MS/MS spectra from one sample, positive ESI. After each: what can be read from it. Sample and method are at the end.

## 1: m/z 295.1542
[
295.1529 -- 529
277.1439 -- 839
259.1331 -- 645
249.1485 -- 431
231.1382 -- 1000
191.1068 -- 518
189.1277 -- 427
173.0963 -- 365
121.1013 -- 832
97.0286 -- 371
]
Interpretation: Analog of Artemisitene (C=C1C(=O)OC2OC3(C)CCC4C(C)CCC1C24OO3); mass difference +14.0157, +CH2. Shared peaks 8, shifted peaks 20. Ion C16H23O5+, neutral C16H22O5. Treat the relationship as a lead only. tR 7.0 min.
Peak formulas, by exact mass: m/z 295.1529 C16H23O5+ precursor; m/z 277.1439 C16H21O4+ (H2O lost); m/z 259.1331 C16H19O3+ (2 H2O lost); m/z 231.1382 C15H19O2+ (CH2O2 + H2O lost); m/z 191.1068 C12H15O2+ (C4H8O3 lost); m/z 189.1277 C13H17O+ (C3H6O4 lost); m/z 173.0963 C12H13O+ (C4H10O4 lost); m/z 121.1013 C9H13+ (C7H10O5 lost)

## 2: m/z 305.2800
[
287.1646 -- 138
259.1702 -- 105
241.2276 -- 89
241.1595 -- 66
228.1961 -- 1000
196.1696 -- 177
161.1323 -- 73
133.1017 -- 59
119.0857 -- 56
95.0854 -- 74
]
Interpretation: The ion is C16H37N2O3+. Another ion of the same compound would help confirm this. tR 8.6 min.
Peak formulas, by exact mass: m/z 241.2276 C14H29N2O+ (C2H8O2 lost); m/z 228.1961 C13H26NO2+ (C3H11NO lost); m/z 161.1323 C12H17+ (C4H20N2O3 lost); m/z 133.1017 C10H13+ (C6H24N2O3 lost); m/z 119.0857 C9H11+ (C7H26N2O3 lost); m/z 95.0854 C7H11+

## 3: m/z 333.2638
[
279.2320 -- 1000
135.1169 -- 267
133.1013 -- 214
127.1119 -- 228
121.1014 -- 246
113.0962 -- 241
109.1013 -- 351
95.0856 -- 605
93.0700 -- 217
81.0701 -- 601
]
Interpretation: The ion is C18H37O5+. tR 8.9 min.
Peak formulas, by exact mass: m/z 279.2320 C18H31O2+ (3 H2O lost); m/z 135.1169 C10H15+ (C8H22O5 lost); m/z 133.1013 C10H13+; m/z 127.1119 C8H15O+; m/z 121.1014 C9H13+; m/z 113.0962 C7H13O+; m/z 109.1013 C8H13+; m/z 95.0856 C7H11+; m/z 93.0700 C7H9+; m/z 81.0701 C6H9+

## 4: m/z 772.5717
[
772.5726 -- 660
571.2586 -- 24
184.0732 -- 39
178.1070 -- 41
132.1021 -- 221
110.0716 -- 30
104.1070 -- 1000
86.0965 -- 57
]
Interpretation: Best ion formula, uncertain: C46H78NO8+. tR 10.8 min.
Peak formulas, by exact mass: m/z 772.5726 C46H78NO8+ precursor; m/z 178.1070 C7H16NO4+; m/z 132.1021 C6H14NO2+; m/z 104.1070 C5H14NO+; m/z 86.0965 C5H12N+

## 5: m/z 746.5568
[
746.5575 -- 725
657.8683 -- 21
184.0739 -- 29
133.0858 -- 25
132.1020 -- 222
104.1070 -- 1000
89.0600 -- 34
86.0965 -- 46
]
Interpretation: Likely formula C44H75NO8 ([M+H]+, ion C44H76NO8+). tR 11.0 min.
Peak formulas, by exact mass: m/z 746.5575 C44H76NO8+ precursor; m/z 132.1020 C6H14NO2+; m/z 104.1070 C5H14NO+; m/z 86.0965 C5H12N+

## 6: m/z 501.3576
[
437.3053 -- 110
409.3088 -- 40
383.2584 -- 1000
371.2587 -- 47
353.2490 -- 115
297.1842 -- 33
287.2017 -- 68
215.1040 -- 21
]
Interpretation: The ion is C31H49O5+. tR 11.8 min.
Peak formulas, by exact mass: m/z 437.3053 C29H41O3+ (C2H8O2 lost); m/z 383.2584 C25H35O3+ (C6H14O2 lost); m/z 371.2587 C24H35O3+ (C7H14O2 lost); m/z 287.2017 C19H27O2+

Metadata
Source given for the study: environmental samples
Mass spectrometer: Q Exactive
Preparation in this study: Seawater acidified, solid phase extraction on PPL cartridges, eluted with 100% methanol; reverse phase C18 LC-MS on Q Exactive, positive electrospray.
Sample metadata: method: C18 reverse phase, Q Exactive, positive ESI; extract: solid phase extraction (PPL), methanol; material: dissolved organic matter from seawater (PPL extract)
Title: Lab ETNP 2017 and 2018
Tags: DOM, marine metabolomes
